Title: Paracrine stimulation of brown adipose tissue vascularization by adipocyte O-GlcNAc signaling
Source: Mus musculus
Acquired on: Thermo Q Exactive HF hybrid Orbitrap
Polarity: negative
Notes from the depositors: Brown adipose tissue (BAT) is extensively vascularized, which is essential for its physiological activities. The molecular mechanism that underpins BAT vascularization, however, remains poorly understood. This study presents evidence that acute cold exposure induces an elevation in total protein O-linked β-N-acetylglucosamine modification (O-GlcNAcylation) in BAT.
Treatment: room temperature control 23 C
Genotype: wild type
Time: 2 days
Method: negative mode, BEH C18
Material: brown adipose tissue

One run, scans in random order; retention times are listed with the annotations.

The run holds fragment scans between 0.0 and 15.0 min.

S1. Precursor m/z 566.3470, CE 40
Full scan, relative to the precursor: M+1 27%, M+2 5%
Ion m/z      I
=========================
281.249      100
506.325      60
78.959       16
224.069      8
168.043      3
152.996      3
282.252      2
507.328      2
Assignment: [M+HCOO]- of LPC 18:1, C26H52NO7P (rule-based lipid annotation). The chain is known only by its carbons and double bonds. Retention time: 10.0 min.
Assigned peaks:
  506.325 C25H49NO7P- (loss of C2H4O2)
  281.249 C18H33O2-
  224.069 C7H15NO5P-
  78.959 O3P-

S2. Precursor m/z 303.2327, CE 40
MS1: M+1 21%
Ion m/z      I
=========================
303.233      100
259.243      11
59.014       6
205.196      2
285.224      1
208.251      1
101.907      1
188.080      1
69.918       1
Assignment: The ion is C20H31O2-. Class: Fatty Acyls. Retention time: 10.0 min.
Assigned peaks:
  303.233 C20H31O2- (precursor)
  285.224 C20H29O- (loss of H2O)
  259.243 C19H31- (loss of CO2)
  205.196 C15H25- (loss of C5H6O2)
  59.014 C2H3O2-

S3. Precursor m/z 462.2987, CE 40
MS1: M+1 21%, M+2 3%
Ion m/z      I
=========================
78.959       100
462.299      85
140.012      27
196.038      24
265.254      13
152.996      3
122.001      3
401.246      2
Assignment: Ion C23H45NO6P-, likely [M-H]- of C23H46NO6P; structure open. Retention time: 10.1 min.
Assigned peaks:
  462.299 C23H45NO6P- (precursor)
  265.254 C18H33O-
  196.038 C5H11NO5P-
  140.012 C2H7NO4P-
  78.959 O3P-

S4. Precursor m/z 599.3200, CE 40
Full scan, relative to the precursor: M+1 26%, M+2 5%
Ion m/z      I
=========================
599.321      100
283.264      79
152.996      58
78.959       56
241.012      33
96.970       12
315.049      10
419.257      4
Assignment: Lipid: LPI 18:0 (C27H53O12P, [M-H]-). Retention time: 10.0 min.
Assigned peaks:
  599.321 C27H52O12P- (precursor)
  419.257 C21H40O6P-
  315.049 C9H16O10P-
  283.264 C18H35O2-
  241.012 C6H10O8P-
  152.996 C3H6O5P-
  96.970 H2O4P-
  78.959 O3P-

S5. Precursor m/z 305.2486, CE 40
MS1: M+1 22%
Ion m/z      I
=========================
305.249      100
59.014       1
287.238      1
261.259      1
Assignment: Ion C20H33O2-, likely [M-H]- of C20H34O2; structure open. Class: Fatty Acyls. Retention time: 10.1 min.
Assigned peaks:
  305.249 C20H33O2- (precursor)
  287.238 C20H31O- (loss of H2O)
  261.259 C19H33- (loss of CO2)
  59.014 C2H3O2-

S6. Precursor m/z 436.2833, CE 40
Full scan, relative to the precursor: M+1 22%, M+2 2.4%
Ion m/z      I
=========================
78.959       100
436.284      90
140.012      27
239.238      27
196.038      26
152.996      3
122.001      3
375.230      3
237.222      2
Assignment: The ion is C21H43NO6P-. Retention time: 10.1 min.
Assigned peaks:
  436.284 C21H43NO6P- (precursor)
  239.238 C16H31O-
  196.038 C5H11NO5P-
  140.012 C2H7NO4P-
  78.959 O3P-

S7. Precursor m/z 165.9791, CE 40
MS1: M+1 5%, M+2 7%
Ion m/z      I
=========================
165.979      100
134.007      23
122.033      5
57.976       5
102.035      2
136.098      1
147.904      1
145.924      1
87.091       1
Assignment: 2-Mercaptobenzothiazole, Sc1nc2ccccc2s1; C7H5NS2, [M-H]-. No standard was run. Class: Benzothiazoles. Retention time: 10.6 min.
Possible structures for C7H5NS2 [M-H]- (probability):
  93% 2-Mercaptobenzothiazole, Sc1nc2ccccc2s1
  7% something else
Assigned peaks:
  165.979 C7H4NS2- (precursor)
  134.007 C7H4NS- (loss of S)
  102.035 C7H4N- (loss of S2)
  57.976 CNS-

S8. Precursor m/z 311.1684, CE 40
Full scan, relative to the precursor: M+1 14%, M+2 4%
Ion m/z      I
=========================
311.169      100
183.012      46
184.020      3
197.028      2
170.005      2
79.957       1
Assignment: Ion C17H27O3S-, likely [M-H]- of C17H28O3S; structure open. Class: Benzene and substituted derivatives. Retention time: 10.0 min.
Possible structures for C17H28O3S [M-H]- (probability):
  13% 4-undecan-3-ylbenzenesulfonic acid, CCCCCCCCC(CC)c1ccc(S(=O)(=O)O)cc1
  11% 4-undecan-6-ylbenzenesulfonic acid, CCCCCC(CCCCC)c1ccc(S(=O)(=O)O)cc1
  7% C11-LAS, CCCCCCC(CCCC)c1ccc(S(=O)(=O)O)cc1
  7% 4-undecan-2-ylbenzenesulfonic acid, CCCCCCCCCC(C)c1ccc(S(=O)(=O)O)cc1
  62% something else
Assigned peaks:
  311.169 C17H27O3S- (precursor)
  197.028 C9H9O3S-
  183.012 C8H7O3S-

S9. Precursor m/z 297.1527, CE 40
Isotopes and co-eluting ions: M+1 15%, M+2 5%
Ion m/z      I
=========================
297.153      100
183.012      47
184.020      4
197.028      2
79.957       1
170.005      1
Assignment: Ion C16H25O3S-, likely [M-H]- of C16H26O3S; structure open. Retention time: 10.0 min.
Possible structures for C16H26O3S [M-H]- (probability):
  9% 4-decan-3-ylbenzenesulfonic acid, CCCCCCCC(CC)c1ccc(S(=O)(=O)O)cc1
  7% 4-decan-2-ylbenzenesulfonic acid, CCCCCCCCC(C)c1ccc(S(=O)(=O)O)cc1
  5% 4-decylbenzenesulfonic acid, CCCCCCCCCCc1ccc(S(=O)(=O)O)cc1
  4% 4-decan-5-ylbenzenesulfonic acid, CCCCCC(CCCC)c1ccc(S(=O)(=O)O)cc1
  4% C10-LAS, CCCCCCC(CCC)c1ccc(S(=O)(=O)O)cc1
  71% something else
Assigned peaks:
  297.153 C16H25O3S- (precursor)
  197.028 C9H9O3S-
  183.012 C8H7O3S-

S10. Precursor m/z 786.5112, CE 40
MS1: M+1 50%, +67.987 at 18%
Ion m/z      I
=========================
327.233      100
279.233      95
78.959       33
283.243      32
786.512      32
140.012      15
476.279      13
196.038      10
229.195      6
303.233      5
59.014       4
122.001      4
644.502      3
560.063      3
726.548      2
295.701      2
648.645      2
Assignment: Level 3: PE 18:2_22:6 | C45H74NO8P | [M-H]-. Retention time: 10.9 min.
Assigned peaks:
  786.512 C45H73NO8P- (precursor)
  327.233 C22H31O2-
  303.233 C20H31O2-
  283.243 C21H31-
  279.233 C18H31O2-
  229.195 C17H25-
  196.038 C5H11NO5P-
  140.012 C2H7NO4P-
  78.959 O3P-
  59.014 C2H3O2-

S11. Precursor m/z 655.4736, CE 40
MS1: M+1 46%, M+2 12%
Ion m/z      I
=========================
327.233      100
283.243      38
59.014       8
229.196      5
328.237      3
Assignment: The ion is C44H63O4-. Class: Fatty Acyls. Retention time: 9.9 min.
Assigned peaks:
  327.233 C22H31O2-
  283.243 C21H31-
  229.196 C17H25-
  59.014 C2H3O2-

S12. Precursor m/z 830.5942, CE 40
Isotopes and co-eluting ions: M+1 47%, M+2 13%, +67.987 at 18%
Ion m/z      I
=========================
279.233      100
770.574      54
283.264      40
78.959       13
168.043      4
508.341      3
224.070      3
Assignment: Level 3: PC 18:0_18:2 | C44H84NO8P | [M+HCOO]-. Retention time: 10.4 min.
Assigned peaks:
  770.574 C43H81NO8P- (loss of C2H4O2)
  283.264 C18H35O2-
  279.233 C18H31O2-
  78.959 O3P-

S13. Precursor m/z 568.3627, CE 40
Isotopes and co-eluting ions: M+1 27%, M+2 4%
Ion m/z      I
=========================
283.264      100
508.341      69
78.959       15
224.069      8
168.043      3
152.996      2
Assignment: LPC 18:0, C26H54NO7P, [M+HCOO]-; lysophosphatidylcholine by its class-specific fragments. The spectrum gives chain length, not branching or attachment site. Retention time: 10.3 min.
Assigned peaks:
  508.341 C25H51NO7P- (loss of C2H4O2)
  283.264 C18H35O2-
  224.069 C7H15NO5P-
  78.959 O3P-

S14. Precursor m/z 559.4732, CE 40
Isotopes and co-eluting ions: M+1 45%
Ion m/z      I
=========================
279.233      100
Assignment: The ion is C36H63O4-. Retention time: 10.0 min.
Assigned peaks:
  279.233 C18H31O2-

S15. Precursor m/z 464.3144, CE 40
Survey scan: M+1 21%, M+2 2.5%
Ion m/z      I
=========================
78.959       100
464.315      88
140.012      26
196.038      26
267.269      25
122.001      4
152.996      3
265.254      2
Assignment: The ion is C23H47NO6P-. Class: Glycerophospholipids. Retention time: 10.5 min.
Assigned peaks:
  464.315 C23H47NO6P- (precursor)
  267.269 C18H35O-
  196.038 C5H11NO5P-
  140.012 C2H7NO4P-
  78.959 O3P-

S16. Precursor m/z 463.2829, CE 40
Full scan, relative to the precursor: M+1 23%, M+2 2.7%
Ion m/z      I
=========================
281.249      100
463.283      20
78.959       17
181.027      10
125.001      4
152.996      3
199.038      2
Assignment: Ion C23H44O7P-, likely [M-H]- of C23H45O7P; structure open. Retention time: 9.9 min.
Possible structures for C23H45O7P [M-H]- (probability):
  49% CCCCCCCCC=CCCCCCCCC(=O)OCC(O)COP(=O)(O)OCC
  5% CCCCCCCCC=CCCCCCCCC(=O)OC(CO)COP(=O)(O)OCC (in silico)
  46% something else
Assigned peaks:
  463.283 C23H44O7P- (precursor)
  281.249 C18H33O2-
  181.027 C5H10O5P-
  78.959 O3P-

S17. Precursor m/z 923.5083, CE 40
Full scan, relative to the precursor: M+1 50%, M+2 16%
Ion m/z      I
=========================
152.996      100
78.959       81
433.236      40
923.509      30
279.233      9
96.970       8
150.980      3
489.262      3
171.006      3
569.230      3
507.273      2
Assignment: C45H82O15P2, [M-H]-: *OCC(O)COP(=O)(O)OCC(O)COP(=O)(O)OCC(O)CO* with * = 2 chains, 36:4 in total or an isomer (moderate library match). Retention time: 10.9 min.
Assigned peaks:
  923.509 C45H81O15P2- (precursor)
  433.236 C21H38O7P-
  279.233 C18H31O2-
  171.006 C3H8O6P-
  152.996 C3H6O5P-
  78.959 O3P-

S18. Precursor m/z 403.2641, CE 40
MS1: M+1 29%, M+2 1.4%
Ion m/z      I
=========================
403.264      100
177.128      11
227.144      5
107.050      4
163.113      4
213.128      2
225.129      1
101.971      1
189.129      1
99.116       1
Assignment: Ion C28H35O2-, likely [M-H]- of C28H36O2; structure open. Class: Benzene and substituted derivatives. Retention time: 10.4 min.
Assigned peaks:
  403.264 C28H35O2- (precursor)
  227.144 C16H19O-
  225.129 C16H17O-
  213.128 C15H17O-
  189.129 C13H17O-
  177.128 C12H17O-
  163.113 C11H15O-
  107.050 C7H7O-

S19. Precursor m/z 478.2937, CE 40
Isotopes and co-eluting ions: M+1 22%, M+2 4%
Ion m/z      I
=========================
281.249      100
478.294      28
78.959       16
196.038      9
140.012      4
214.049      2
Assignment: Level 3: LPE 18:1 | C23H46NO7P | [M-H]-. Retention time: 10.0 min.
Assigned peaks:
  478.294 C23H45NO7P- (precursor)
  281.249 C18H33O2-
  196.038 C5H11NO5P-
  140.012 C2H7NO4P-
  78.959 O3P-

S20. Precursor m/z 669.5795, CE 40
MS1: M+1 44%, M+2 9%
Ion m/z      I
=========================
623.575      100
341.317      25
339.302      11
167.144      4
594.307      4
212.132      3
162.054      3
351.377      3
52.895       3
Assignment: The ion is C39H77N2O6-. Retention time: 10.5 min.
Assigned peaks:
  623.575 C38H75N2O4- (loss of CH2O2)
  341.317 C20H41N2O2-
  339.302 C20H39N2O2-

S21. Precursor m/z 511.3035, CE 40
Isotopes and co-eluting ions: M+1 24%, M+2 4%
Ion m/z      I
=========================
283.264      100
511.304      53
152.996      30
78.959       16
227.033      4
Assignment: [M-H]- of LPG 18:0, C24H49O9P (rule-based lipid annotation). Branching and the place of the chain on the backbone are not determined. Retention time: 10.1 min.
Assigned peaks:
  511.304 C24H48O9P- (precursor)
  283.264 C18H35O2-
  227.033 C6H12O7P-
  152.996 C3H6O5P-
  78.959 O3P-

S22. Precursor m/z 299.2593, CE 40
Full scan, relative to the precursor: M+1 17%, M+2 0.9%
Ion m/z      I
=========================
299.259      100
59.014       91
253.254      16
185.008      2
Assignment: The ion is C18H35O3-. Retention time: 10.0 min.
Assigned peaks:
  299.259 C18H35O3- (precursor)
  253.254 C17H33O- (loss of CH2O2)
  59.014 C2H3O2-

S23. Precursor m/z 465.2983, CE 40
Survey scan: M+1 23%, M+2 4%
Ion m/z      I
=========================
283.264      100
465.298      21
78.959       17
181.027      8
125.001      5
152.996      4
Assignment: Ion C23H46O7P-, likely [M-H]- of C23H47O7P; structure open. Class: Glycerophospholipids. Retention time: 10.3 min.
Possible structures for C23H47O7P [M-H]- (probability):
  17% CCCCCCCCCCCCCCCCCC(=O)OCC(O)COP(=O)(O)OCC (in silico)
  83% something else
Assigned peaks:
  465.298 C23H46O7P- (precursor)
  283.264 C18H35O2-
  181.027 C5H10O5P-
  125.001 C2H6O4P-
  78.959 O3P-

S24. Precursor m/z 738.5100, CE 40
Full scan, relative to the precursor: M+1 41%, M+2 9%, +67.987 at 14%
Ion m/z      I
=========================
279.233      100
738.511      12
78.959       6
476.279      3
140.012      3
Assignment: Lipid: PE 18:2_18:2 (C41H74NO8P, [M-H]-). Chain lengths come from the fragments; sn-positions and double-bond positions are open. Retention time: 11.3 min.
Assigned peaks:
  738.511 C41H73NO8P- (precursor)
  279.233 C18H31O2-
  78.959 O3P-

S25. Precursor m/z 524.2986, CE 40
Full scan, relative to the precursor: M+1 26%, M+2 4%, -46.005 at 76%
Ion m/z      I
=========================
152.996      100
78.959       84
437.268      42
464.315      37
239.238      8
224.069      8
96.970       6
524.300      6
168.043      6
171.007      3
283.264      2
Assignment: Level 3: C24H48NO9P | [M-H]- | LPS 18:0 or isomer. Retention time: 10.0 min.
Assigned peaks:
  524.300 C24H47NO9P- (precursor)
  437.268 C21H42O7P- (loss of C3H5NO2)
  283.264 C18H35O2-
  171.007 C3H8O6P-
  152.996 C3H6O5P-
  78.959 O3P-

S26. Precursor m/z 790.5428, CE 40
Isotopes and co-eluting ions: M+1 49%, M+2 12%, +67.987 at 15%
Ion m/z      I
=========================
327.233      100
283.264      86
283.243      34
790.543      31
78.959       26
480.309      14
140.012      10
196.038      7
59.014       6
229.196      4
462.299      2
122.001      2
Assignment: [M-H]- of PE 18:0_22:6, C45H78NO8P (rule-based lipid annotation). Retention time: 11.6 min.
Assigned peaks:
  790.543 C45H77NO8P- (precursor)
  480.309 C23H47NO7P-
  327.233 C22H31O2-
  283.264 C18H35O2-
  283.243 C21H31-
  196.038 C5H11NO5P-
  140.012 C2H7NO4P-
  78.959 O3P-
  59.014 C2H3O2-

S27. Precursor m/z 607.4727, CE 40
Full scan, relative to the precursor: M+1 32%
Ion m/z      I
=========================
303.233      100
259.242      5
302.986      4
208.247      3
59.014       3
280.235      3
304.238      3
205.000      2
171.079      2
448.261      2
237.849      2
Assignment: The ion is C40H63O4-. This ion alone may not settle the call. Retention time: 10.0 min.
Assigned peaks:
  303.233 C20H31O2-
  259.242 C19H31-

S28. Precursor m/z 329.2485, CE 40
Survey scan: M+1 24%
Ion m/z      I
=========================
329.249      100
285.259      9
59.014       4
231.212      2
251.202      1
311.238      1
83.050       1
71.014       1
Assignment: The ion is C22H33O2-. Class: Fatty Acyls. Retention time: 10.1 min.
Assigned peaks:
  329.249 C22H33O2- (precursor)
  311.238 C22H31O- (loss of H2O)
  285.259 C21H33- (loss of CO2)
  251.202 C16H27O2- (loss of C6H6)
  231.212 C17H27- (loss of C5H6O2)
  83.050 C5H7O-
  71.014 C3H3O2-
  59.014 C2H3O2-

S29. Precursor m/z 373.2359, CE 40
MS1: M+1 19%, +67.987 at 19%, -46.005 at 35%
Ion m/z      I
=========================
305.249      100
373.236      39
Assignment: The ion is C21H34NaO4-. Class: Fatty Acyls. This ion alone may not settle the call. Retention time: 10.1 min.
Assigned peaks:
  373.236 C21H34NaO4- (precursor)
  305.249 C20H33O2- (loss of CHNaO2)
